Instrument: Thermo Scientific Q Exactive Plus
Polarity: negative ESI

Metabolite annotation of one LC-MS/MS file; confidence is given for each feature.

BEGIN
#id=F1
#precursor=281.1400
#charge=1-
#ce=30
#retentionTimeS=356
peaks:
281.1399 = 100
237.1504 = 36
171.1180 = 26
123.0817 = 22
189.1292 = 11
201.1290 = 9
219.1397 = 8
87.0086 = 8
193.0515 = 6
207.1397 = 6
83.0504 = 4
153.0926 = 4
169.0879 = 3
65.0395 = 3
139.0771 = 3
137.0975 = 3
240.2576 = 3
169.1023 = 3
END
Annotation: Likely formula C15H22O5 ([M-H]-, ion C15H21O5-). Class: Prenol lipids. Estimated probability 0.97.
Peak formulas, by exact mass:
- m/z 281.1399 C15H21O5- precursor
- m/z 237.1504 C14H21O3-
- m/z 219.1397 C14H19O2-
- m/z 207.1397 C13H19O2-
- m/z 201.1290 C14H17O-
- m/z 193.0515 C10H9O4-
- m/z 189.1292 C13H17O-
- m/z 171.1180 C13H15-
- m/z 169.1023 C13H13-
- m/z 169.0879 C9H13O3-
- m/z 153.0926 C9H13O2-
- m/z 139.0771 C8H11O2-
- m/z 137.0975 C9H13O-
- m/z 123.0817 C8H11O-
- m/z 87.0086 C3H3O3-
- m/z 83.0504 C5H7O-
- m/z 65.0395 C5H5-
Structure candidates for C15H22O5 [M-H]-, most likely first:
- CC(C=CC1(O)C2(C)COC1(C)CC(O)C2)=CC(=O)O (0.48)
- none of these (0.52)

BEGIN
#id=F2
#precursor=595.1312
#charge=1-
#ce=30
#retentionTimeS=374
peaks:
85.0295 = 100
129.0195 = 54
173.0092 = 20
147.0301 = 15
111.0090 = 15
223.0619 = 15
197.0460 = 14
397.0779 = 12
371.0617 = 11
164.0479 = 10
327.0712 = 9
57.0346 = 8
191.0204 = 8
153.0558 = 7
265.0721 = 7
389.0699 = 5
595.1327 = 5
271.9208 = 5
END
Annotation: Likely formula C26H28O16 ([M-H]-, ion C26H27O16-). Class: Organooxygen compounds. Estimated probability 0.99.
Peak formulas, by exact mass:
- m/z 595.1327 C26H27O16- precursor
- m/z 397.0779 C17H17O11-
- m/z 371.0617 C15H15O11-
- m/z 327.0712 C14H15O9-
- m/z 265.0721 C13H13O6-
- m/z 223.0619 C11H11O5-
- m/z 197.0460 C9H9O5-
- m/z 191.0204 C6H7O7-
- m/z 173.0092 C6H5O6-
- m/z 153.0558 C8H9O3-
- m/z 147.0301 C5H7O5-
- m/z 129.0195 C5H5O4-
- m/z 111.0090 C5H3O3-
- m/z 85.0295 C4H5O2-
- m/z 57.0346 C3H5O-
Structure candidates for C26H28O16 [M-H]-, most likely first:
- COc1cc(C=CC(=O)OC(C(=O)O)C(O)C(O)C(OC(=O)c2cc(OC)c(O)c(OC)c2)C(=O)O)cc(OC)c1O (in silico) (0.12)
- none of these (0.88)

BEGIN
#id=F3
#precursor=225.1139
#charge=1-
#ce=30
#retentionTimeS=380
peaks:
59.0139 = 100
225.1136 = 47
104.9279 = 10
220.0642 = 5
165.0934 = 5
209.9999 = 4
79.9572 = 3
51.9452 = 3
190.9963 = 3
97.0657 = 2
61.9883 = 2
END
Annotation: Composition C12H17O4-; not identified further. Estimated probability 0.98.
Peak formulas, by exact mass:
- m/z 225.1136 C12H17O4- precursor
- m/z 59.0139 C2H3O2-
Structure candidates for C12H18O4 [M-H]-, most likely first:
- 12-hydroxyjasmonic acid, O=C(O)CC1CCC(=O)C1CC=CCCO (0.10)
- 4'-hydroxyjasmonic acid, CC(O)C=CCC1C(=O)CCC1CC(=O)O (0.04)
- 2-(2,5-dihydroxy-2-adamantyl)acetic acid, O=C(O)CC1(O)C2CC3CC1CC(O)(C3)C2 (0.03)
- none of these (0.83)

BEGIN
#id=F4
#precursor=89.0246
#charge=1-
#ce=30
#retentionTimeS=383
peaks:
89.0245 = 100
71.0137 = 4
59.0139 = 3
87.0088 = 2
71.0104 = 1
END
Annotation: Likely formula C3H6O3 ([M-H]-, ion C3H5O3-). Estimated probability 0.94.
Peak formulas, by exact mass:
- m/z 89.0245 C3H5O3- precursor
- m/z 71.0137 C3H3O2-
- m/z 59.0139 C2H3O2-
Structure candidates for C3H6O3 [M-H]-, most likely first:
- Dihydroxyacetone, O=C(CO)CO (0.30)
- 3-hydroxypropionic acid, O=C(O)CCO (0.09)
- 2-hydroperoxypropanal, CC(C=O)OO (0.08)
- none of these (0.53)

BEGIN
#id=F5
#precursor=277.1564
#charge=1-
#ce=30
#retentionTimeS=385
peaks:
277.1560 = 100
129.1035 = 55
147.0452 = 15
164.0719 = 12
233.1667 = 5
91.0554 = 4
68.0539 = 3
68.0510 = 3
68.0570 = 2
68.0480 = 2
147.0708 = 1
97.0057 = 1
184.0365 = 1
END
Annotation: Composition C15H21N2O3-; not identified further. Class: Carboxylic acids and derivatives. Estimated probability 1.00.
Peak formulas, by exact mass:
- m/z 277.1560 C15H21N2O3- precursor
- m/z 233.1667 C14H21N2O-
- m/z 164.0719 C9H10NO2-
- m/z 147.0452 C9H7O2-
- m/z 129.1035 C6H13N2O-
- m/z 91.0554 C7H7-
- m/z 68.0510 C4H6N-

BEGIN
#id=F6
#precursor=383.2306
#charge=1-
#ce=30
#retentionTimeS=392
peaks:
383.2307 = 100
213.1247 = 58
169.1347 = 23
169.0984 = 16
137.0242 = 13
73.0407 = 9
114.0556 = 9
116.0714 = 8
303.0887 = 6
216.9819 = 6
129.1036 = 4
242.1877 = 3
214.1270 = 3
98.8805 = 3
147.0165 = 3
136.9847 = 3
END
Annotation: Composition C18H31N4O5-; not identified further. Class: Polypeptides. Estimated probability 1.00.
Peak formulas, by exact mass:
- m/z 383.2307 C18H31N4O5- precursor
- m/z 242.1877 C12H24N3O2-
- m/z 213.1247 C10H17N2O3-
- m/z 169.1347 C9H17N2O-
- m/z 169.0984 C8H13N2O2-
- m/z 137.0242 C7H5O3-
- m/z 129.1036 C6H13N2O-
- m/z 116.0714 C5H10NO2-
- m/z 114.0556 C5H8NO2-
- m/z 73.0407 C2H5N2O-

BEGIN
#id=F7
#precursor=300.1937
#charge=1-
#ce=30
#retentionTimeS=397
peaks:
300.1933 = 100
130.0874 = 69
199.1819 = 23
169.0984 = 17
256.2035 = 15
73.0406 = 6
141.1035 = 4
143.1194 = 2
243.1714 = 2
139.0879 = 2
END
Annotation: Composition C14H26N3O4-; not identified further. Estimated probability 1.00.
Peak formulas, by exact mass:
- m/z 300.1933 C14H26N3O4- precursor
- m/z 256.2035 C13H26N3O2-
- m/z 199.1819 C11H23N2O-
- m/z 169.0984 C8H13N2O2-
- m/z 141.1035 C7H13N2O-
- m/z 130.0874 C6H12NO2-
- m/z 73.0406 C2H5N2O-

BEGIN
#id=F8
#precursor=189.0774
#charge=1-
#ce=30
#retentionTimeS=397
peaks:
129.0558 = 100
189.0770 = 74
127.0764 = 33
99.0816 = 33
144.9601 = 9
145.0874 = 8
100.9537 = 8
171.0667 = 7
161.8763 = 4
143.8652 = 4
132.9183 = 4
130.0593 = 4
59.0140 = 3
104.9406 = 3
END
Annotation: Composition C8H13O5-; not identified further. Estimated probability 1.00.
Peak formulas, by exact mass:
- m/z 189.0770 C8H13O5- precursor
- m/z 171.0667 C8H11O4-
- m/z 145.0874 C7H13O3-
- m/z 129.0558 C6H9O3-
- m/z 127.0764 C7H11O2-
- m/z 99.0816 C6H11O-

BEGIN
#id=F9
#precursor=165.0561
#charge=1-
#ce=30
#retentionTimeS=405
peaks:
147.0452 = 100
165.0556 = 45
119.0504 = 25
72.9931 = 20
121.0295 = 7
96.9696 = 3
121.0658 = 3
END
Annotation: Composition C9H9O3-; not identified further. Estimated probability 1.00.
Peak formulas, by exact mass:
- m/z 165.0556 C9H9O3- precursor
- m/z 147.0452 C9H7O2-
- m/z 121.0295 C7H5O2-
- m/z 119.0504 C8H7O-
- m/z 72.9931 C2HO3-

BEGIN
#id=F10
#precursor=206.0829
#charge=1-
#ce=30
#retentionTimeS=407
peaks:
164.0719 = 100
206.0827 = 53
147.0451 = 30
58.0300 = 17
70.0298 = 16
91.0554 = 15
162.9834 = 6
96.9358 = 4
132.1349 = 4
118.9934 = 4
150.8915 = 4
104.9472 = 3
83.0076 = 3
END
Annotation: [M-H]- of N-acetylphenylalanine (C11H13NO3); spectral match. CC(=O)NC(Cc1ccccc1)C(=O)O. Belongs to Organic acids and derivatives / Carboxylic acids and derivatives.
Peak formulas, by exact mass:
- m/z 206.0827 C11H12NO3- precursor
- m/z 164.0719 C9H10NO2-
- m/z 147.0451 C9H7O2-
- m/z 91.0554 C7H7-
- m/z 70.0298 C3H4NO-
- m/z 58.0300 C2H4NO-

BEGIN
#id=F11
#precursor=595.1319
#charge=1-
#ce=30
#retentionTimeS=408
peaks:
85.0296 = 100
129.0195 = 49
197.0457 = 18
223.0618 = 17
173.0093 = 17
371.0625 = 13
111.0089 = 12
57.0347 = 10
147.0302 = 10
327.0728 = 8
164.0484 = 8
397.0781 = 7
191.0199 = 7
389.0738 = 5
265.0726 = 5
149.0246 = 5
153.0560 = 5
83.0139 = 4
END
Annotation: Likely formula C26H28O16 ([M-H]-, ion C26H27O16-). Class: Organooxygen compounds. Estimated probability 1.00.
Peak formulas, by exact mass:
- m/z 397.0781 C17H17O11-
- m/z 389.0738 C15H17O12-
- m/z 371.0625 C15H15O11-
- m/z 327.0728 C14H15O9-
- m/z 265.0726 C13H13O6-
- m/z 223.0618 C11H11O5-
- m/z 197.0457 C9H9O5-
- m/z 191.0199 C6H7O7-
- m/z 173.0093 C6H5O6-
- m/z 153.0560 C8H9O3-
- m/z 149.0246 C8H5O3-
- m/z 147.0302 C5H7O5-
- m/z 129.0195 C5H5O4-
- m/z 111.0089 C5H3O3-
- m/z 85.0296 C4H5O2-
- m/z 57.0347 C3H5O-
Structure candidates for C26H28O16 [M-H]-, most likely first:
- COc1cc(C=CC(=O)OC(C(=O)O)C(O)C(O)C(OC(=O)c2cc(OC)c(O)c(OC)c2)C(=O)O)cc(OC)c1O (in silico) (0.12)
- none of these (0.88)

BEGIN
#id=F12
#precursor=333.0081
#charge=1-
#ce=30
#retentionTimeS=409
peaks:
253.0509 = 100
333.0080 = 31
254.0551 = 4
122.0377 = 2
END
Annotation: Likely formula C15H10O7S ([M-H]-, ion C15H9O7S-). Estimated probability 0.99.
Peak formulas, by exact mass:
- m/z 333.0080 C15H9O7S- precursor
- m/z 253.0509 C15H9O4-
Structure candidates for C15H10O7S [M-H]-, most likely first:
- Daidzein 4'-sulfate, O=c1c(-c2ccc(OS(=O)(=O)O)cc2)coc2cc(O)ccc12 (0.10)
- [3-(4-hydroxyphenyl)-4-oxochromen-7-yl] hydrogen sulfate, O=c1c(-c2ccc(O)cc2)coc2cc(OS(=O)(=O)O)ccc12 (0.03)
- none of these (0.87)

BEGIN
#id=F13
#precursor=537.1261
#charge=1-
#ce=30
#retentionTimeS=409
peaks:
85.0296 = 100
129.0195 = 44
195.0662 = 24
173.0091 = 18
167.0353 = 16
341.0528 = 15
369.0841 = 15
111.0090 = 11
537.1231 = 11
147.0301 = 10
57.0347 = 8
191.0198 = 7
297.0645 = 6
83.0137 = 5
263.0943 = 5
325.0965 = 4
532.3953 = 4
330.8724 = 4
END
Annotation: Likely formula C24H26O14 ([M-H]-, ion C24H25O14-). Estimated probability 0.98.
Peak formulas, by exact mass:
- m/z 537.1231 C24H25O14- precursor
- m/z 369.0841 C16H17O10-
- m/z 341.0528 C14H13O10-
- m/z 195.0662 C10H11O4-
- m/z 191.0198 C6H7O7-
- m/z 173.0091 C6H5O6-
- m/z 167.0353 C8H7O4-
- m/z 147.0301 C5H7O5-
- m/z 129.0195 C5H5O4-
- m/z 111.0090 C5H3O3-
- m/z 85.0296 C4H5O2-
- m/z 83.0137 C4H3O2-
- m/z 57.0347 C3H5O-

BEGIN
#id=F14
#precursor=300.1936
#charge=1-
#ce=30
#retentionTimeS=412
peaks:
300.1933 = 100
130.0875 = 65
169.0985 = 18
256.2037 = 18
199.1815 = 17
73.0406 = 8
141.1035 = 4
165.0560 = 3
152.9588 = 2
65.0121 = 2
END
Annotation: Composition C14H26N3O4-; not identified further. Estimated probability 1.00.
Peak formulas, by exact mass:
- m/z 300.1933 C14H26N3O4- precursor
- m/z 256.2037 C13H26N3O2-
- m/z 199.1815 C11H23N2O-
- m/z 169.0985 C8H13N2O2-
- m/z 165.0560 C9H9O3-
- m/z 141.1035 C7H13N2O-
- m/z 130.0875 C6H12NO2-
- m/z 73.0406 C2H5N2O-

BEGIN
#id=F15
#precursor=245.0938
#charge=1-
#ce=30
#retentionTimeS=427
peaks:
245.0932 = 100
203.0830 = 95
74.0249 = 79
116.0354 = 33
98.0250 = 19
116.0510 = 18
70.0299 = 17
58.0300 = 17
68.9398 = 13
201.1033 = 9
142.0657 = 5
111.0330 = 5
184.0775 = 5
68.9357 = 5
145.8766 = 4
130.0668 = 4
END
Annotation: Putatively N-Acetyltryptophan (C13H14N2O3, [M-H]-): CC(=O)NC(Cc1c[nH]c2ccccc12)C(=O)O. Belongs to Organic acids and derivatives / Carboxylic acids and derivatives.
Peak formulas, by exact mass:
- m/z 245.0932 C13H13N2O3- precursor
- m/z 203.0830 C11H11N2O2-
- m/z 201.1033 C12H13N2O-
- m/z 142.0657 C10H8N-
- m/z 130.0668 C9H8N-
- m/z 116.0510 C8H6N-
- m/z 116.0354 C4H6NO3-
- m/z 98.0250 C4H4NO2-
- m/z 74.0249 C2H4NO2- glycinate
- m/z 70.0299 C3H4NO-
- m/z 58.0300 C2H4NO-

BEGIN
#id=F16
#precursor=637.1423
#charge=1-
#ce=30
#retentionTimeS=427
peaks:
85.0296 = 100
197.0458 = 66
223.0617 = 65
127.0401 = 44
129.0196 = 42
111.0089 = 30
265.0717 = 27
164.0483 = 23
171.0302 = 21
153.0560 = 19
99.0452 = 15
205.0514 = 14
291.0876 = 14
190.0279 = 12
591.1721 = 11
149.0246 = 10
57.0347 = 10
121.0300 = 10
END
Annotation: Likely formula C28H30O17 ([M-H]-, ion C28H29O17-). Estimated probability 0.97.
Peak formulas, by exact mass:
- m/z 291.0876 C15H15O6-
- m/z 265.0717 C13H13O6-
- m/z 223.0617 C11H11O5-
- m/z 205.0514 C11H9O4-
- m/z 197.0458 C9H9O5-
- m/z 190.0279 C10H6O4-•
- m/z 171.0302 C7H7O5-
- m/z 164.0483 C9H8O3-•
- m/z 153.0560 C8H9O3-
- m/z 149.0246 C8H5O3-
- m/z 129.0196 C5H5O4-
- m/z 127.0401 C6H7O3-
- m/z 121.0300 C7H5O2-
- m/z 111.0089 C5H3O3-
- m/z 99.0452 C5H7O2-
- m/z 85.0296 C4H5O2-
- m/z 57.0347 C3H5O-

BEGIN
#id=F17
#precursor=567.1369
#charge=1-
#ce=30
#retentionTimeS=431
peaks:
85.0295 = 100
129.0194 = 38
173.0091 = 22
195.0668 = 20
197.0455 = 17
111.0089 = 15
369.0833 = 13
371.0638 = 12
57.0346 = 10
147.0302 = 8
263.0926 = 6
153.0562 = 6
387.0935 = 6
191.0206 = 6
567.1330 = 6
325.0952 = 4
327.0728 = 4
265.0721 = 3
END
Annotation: Best ion formula, uncertain: C25H27O15-. Estimated probability 0.51.
Peak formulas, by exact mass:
- m/z 567.1330 C25H27O15- precursor
- m/z 387.0935 C16H19O11-
- m/z 371.0638 C15H15O11-
- m/z 369.0833 C16H17O10-
- m/z 263.0926 C14H15O5-
- m/z 197.0455 C9H9O5-
- m/z 195.0668 C10H11O4-
- m/z 191.0206 C6H7O7-
- m/z 173.0091 C6H5O6-
- m/z 153.0562 C8H9O3-
- m/z 147.0302 C5H7O5-
- m/z 129.0194 C5H5O4-
- m/z 111.0089 C5H3O3-
- m/z 85.0295 C4H5O2-
- m/z 57.0346 C3H5O-

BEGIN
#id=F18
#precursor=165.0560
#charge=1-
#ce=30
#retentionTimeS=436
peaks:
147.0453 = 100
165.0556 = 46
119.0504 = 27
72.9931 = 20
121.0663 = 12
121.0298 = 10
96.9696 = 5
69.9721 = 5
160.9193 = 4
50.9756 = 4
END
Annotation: Composition C9H9O3-; not identified further. Estimated probability 1.00.
Peak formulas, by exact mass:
- m/z 165.0556 C9H9O3- precursor
- m/z 147.0453 C9H7O2-
- m/z 121.0663 C8H9O-
- m/z 121.0298 C7H5O2-
- m/z 119.0504 C8H7O-
- m/z 72.9931 C2HO3-

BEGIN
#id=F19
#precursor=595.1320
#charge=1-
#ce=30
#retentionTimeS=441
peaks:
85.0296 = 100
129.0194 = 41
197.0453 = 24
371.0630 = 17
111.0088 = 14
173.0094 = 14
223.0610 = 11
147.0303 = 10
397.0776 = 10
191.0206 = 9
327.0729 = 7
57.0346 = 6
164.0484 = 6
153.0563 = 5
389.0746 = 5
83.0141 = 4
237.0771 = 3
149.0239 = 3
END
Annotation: Likely formula C26H28O16 ([M-H]-, ion C26H27O16-). Class: Organooxygen compounds. Estimated probability 1.00.
Peak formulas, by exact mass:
- m/z 397.0776 C17H17O11-
- m/z 389.0746 C15H17O12-
- m/z 371.0630 C15H15O11-
- m/z 327.0729 C14H15O9-
- m/z 223.0610 C11H11O5-
- m/z 197.0453 C9H9O5-
- m/z 191.0206 C6H7O7-
- m/z 173.0094 C6H5O6-
- m/z 153.0563 C8H9O3-
- m/z 147.0303 C5H7O5-
- m/z 129.0194 C5H5O4-
- m/z 111.0088 C5H3O3-
- m/z 85.0296 C4H5O2-
- m/z 57.0346 C3H5O-
Structure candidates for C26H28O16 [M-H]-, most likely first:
- COc1cc(C=CC(=O)OC(C(=O)O)C(O)C(O)C(OC(=O)c2cc(OC)c(O)c(OC)c2)C(=O)O)cc(OC)c1O (in silico) (0.12)
- none of these (0.88)

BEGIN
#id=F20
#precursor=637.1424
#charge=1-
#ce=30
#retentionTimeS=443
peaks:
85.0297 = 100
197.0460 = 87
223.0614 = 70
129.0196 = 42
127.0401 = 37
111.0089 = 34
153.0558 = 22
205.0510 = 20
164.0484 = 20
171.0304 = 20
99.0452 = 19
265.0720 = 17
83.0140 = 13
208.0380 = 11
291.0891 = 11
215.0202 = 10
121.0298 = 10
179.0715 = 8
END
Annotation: Likely formula C28H30O17 ([M-H]-, ion C28H29O17-). Estimated probability 0.98.
Peak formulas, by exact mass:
- m/z 291.0891 C15H15O6-
- m/z 265.0720 C13H13O6-
- m/z 223.0614 C11H11O5-
- m/z 215.0202 C8H7O7-
- m/z 208.0380 C10H8O5-•
- m/z 205.0510 C11H9O4-
- m/z 197.0460 C9H9O5-
- m/z 179.0715 C10H11O3-
- m/z 171.0304 C7H7O5-
- m/z 164.0484 C9H8O3-•
- m/z 153.0558 C8H9O3-
- m/z 129.0196 C5H5O4-
- m/z 127.0401 C6H7O3-
- m/z 121.0298 C7H5O2-
- m/z 111.0089 C5H3O3-
- m/z 99.0452 C5H7O2-
- m/z 85.0297 C4H5O2-
- m/z 83.0140 C4H3O2-

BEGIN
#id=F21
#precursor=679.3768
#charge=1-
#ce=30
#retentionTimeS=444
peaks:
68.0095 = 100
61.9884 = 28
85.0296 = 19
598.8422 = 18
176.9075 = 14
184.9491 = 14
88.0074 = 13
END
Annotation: No annotation.

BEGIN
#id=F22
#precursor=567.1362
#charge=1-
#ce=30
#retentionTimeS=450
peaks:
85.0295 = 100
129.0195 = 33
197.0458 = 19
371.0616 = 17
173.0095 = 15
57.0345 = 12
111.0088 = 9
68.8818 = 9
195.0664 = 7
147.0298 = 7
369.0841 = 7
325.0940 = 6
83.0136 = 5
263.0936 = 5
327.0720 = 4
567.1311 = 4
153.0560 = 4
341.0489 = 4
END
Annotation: Best ion formula, uncertain: C25H27O15-. Estimated probability 0.51.
Peak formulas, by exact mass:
- m/z 567.1311 C25H27O15- precursor
- m/z 371.0616 C15H15O11-
- m/z 369.0841 C16H17O10-
- m/z 325.0940 C15H17O8-
- m/z 263.0936 C14H15O5-
- m/z 197.0458 C9H9O5-
- m/z 195.0664 C10H11O4-
- m/z 173.0095 C6H5O6-
- m/z 147.0298 C5H7O5-
- m/z 129.0195 C5H5O4-
- m/z 111.0088 C5H3O3-
- m/z 85.0295 C4H5O2-
- m/z 83.0136 C4H3O2-
- m/z 57.0345 C3H5O-

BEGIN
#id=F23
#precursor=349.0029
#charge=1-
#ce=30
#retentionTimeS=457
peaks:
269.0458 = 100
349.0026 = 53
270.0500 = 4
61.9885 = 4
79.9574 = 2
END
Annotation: Likely formula C15H10O8S ([M-H]-, ion C15H9O8S-). Estimated probability 0.93.
Peak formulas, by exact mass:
- m/z 349.0026 C15H9O8S- precursor
- m/z 269.0458 C15H9O5-

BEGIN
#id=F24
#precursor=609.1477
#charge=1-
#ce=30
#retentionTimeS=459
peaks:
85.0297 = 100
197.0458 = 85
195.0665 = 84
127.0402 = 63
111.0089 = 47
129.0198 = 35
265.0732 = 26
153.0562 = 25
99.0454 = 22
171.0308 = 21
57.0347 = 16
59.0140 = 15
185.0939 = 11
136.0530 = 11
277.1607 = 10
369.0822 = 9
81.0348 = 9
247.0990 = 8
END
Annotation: Likely formula C27H30O16 ([M-H]-, ion C27H29O16-). Class: Tannins. Estimated probability 0.98.
Peak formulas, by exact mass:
- m/z 369.0822 C16H17O10-
- m/z 277.1607 C20H21O-
- m/z 265.0732 C13H13O6-
- m/z 247.0990 C14H15O4-
- m/z 197.0458 C9H9O5-
- m/z 195.0665 C10H11O4-
- m/z 171.0308 C7H7O5-
- m/z 153.0562 C8H9O3-
- m/z 136.0530 C8H8O2-•
- m/z 129.0198 C5H5O4-
- m/z 127.0402 C6H7O3-
- m/z 111.0089 C5H3O3-
- m/z 99.0454 C5H7O2-
- m/z 85.0297 C4H5O2-
- m/z 81.0348 C5H5O-
- m/z 59.0140 C2H3O2-
- m/z 57.0347 C3H5O-

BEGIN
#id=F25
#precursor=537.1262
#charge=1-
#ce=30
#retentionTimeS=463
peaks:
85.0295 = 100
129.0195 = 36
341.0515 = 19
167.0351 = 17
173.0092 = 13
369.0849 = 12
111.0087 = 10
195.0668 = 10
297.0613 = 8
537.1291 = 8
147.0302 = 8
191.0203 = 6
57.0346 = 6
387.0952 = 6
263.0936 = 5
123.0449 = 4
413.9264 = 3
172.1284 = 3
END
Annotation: Likely formula C24H26O14 ([M-H]-, ion C24H25O14-). Estimated probability 0.98.
Peak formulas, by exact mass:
- m/z 537.1291 C24H25O14- precursor
- m/z 387.0952 C16H19O11-
- m/z 369.0849 C16H17O10-
- m/z 341.0515 C14H13O10-
- m/z 297.0613 C13H13O8-
- m/z 263.0936 C14H15O5-
- m/z 195.0668 C10H11O4-
- m/z 191.0203 C6H7O7-
- m/z 173.0092 C6H5O6-
- m/z 167.0351 C8H7O4-
- m/z 147.0302 C5H7O5-
- m/z 129.0195 C5H5O4-
- m/z 111.0087 C5H3O3-
- m/z 85.0295 C4H5O2-
- m/z 57.0346 C3H5O-

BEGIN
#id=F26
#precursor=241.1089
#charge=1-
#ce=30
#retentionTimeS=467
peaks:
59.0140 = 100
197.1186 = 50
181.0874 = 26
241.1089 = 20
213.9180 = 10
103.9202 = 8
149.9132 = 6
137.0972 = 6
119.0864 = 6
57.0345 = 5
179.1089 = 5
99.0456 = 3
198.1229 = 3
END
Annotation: Composition C12H17O5-; not identified further. Estimated probability 1.00.
Peak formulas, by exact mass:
- m/z 241.1089 C12H17O5- precursor
- m/z 197.1186 C11H17O3-
- m/z 181.0874 C10H13O3-
- m/z 137.0972 C9H13O-
- m/z 119.0864 C9H11-
- m/z 59.0140 C2H3O2-
- m/z 57.0345 C3H5O-

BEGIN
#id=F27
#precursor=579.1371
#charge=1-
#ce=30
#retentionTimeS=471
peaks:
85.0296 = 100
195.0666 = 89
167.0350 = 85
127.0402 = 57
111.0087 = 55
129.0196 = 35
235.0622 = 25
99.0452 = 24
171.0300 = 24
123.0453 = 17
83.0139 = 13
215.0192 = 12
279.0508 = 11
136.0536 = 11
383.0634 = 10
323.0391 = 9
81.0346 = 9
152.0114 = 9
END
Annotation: Likely formula C26H28O15 ([M-H]-, ion C26H27O15-). Estimated probability 0.99.
Peak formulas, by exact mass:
- m/z 383.0634 C16H15O11-
- m/z 279.0508 C13H11O7-
- m/z 235.0622 C12H11O5-
- m/z 215.0192 C8H7O7-
- m/z 195.0666 C10H11O4-
- m/z 171.0300 C7H7O5-
- m/z 167.0350 C8H7O4-
- m/z 136.0536 C8H8O2-•
- m/z 129.0196 C5H5O4-
- m/z 127.0402 C6H7O3-
- m/z 123.0453 C7H7O2-
- m/z 111.0087 C5H3O3-
- m/z 99.0452 C5H7O2-
- m/z 85.0296 C4H5O2-
- m/z 83.0139 C4H3O2-
- m/z 81.0346 C5H5O-

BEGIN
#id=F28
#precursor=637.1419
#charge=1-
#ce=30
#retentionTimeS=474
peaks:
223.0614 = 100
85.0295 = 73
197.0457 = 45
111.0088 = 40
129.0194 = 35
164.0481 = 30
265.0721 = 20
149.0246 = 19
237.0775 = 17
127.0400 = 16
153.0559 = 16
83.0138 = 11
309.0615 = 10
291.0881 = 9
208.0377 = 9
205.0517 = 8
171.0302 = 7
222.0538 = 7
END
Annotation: Likely formula C28H30O17 ([M-H]-, ion C28H29O17-). Estimated probability 0.98.
Peak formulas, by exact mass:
- m/z 309.0615 C14H13O8-
- m/z 291.0881 C15H15O6-
- m/z 265.0721 C13H13O6-
- m/z 237.0775 C12H13O5-
- m/z 223.0614 C11H11O5-
- m/z 205.0517 C11H9O4-
- m/z 197.0457 C9H9O5-
- m/z 171.0302 C7H7O5-
- m/z 164.0481 C9H8O3-•
- m/z 153.0559 C8H9O3-
- m/z 149.0246 C8H5O3-
- m/z 129.0194 C5H5O4-
- m/z 127.0400 C6H7O3-
- m/z 111.0088 C5H3O3-
- m/z 85.0295 C4H5O2-
- m/z 83.0138 C4H3O2-

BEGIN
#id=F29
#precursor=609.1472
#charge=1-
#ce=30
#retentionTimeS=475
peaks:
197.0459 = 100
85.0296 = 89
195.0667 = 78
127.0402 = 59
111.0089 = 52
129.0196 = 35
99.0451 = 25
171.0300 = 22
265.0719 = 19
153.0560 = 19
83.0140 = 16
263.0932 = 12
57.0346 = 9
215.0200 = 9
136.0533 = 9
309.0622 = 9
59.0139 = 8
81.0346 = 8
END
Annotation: Likely formula C27H30O16 ([M-H]-, ion C27H29O16-). Class: Tannins. Estimated probability 0.99.
Peak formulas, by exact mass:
- m/z 309.0622 C14H13O8-
- m/z 265.0719 C13H13O6-
- m/z 263.0932 C14H15O5-
- m/z 215.0200 C8H7O7-
- m/z 197.0459 C9H9O5-
- m/z 195.0667 C10H11O4-
- m/z 171.0300 C7H7O5-
- m/z 153.0560 C8H9O3-
- m/z 129.0196 C5H5O4-
- m/z 127.0402 C6H7O3-
- m/z 111.0089 C5H3O3-
- m/z 99.0451 C5H7O2-
- m/z 85.0296 C4H5O2-
- m/z 83.0140 C4H3O2-
- m/z 81.0346 C5H5O-
- m/z 59.0139 C2H3O2-
- m/z 57.0346 C3H5O-
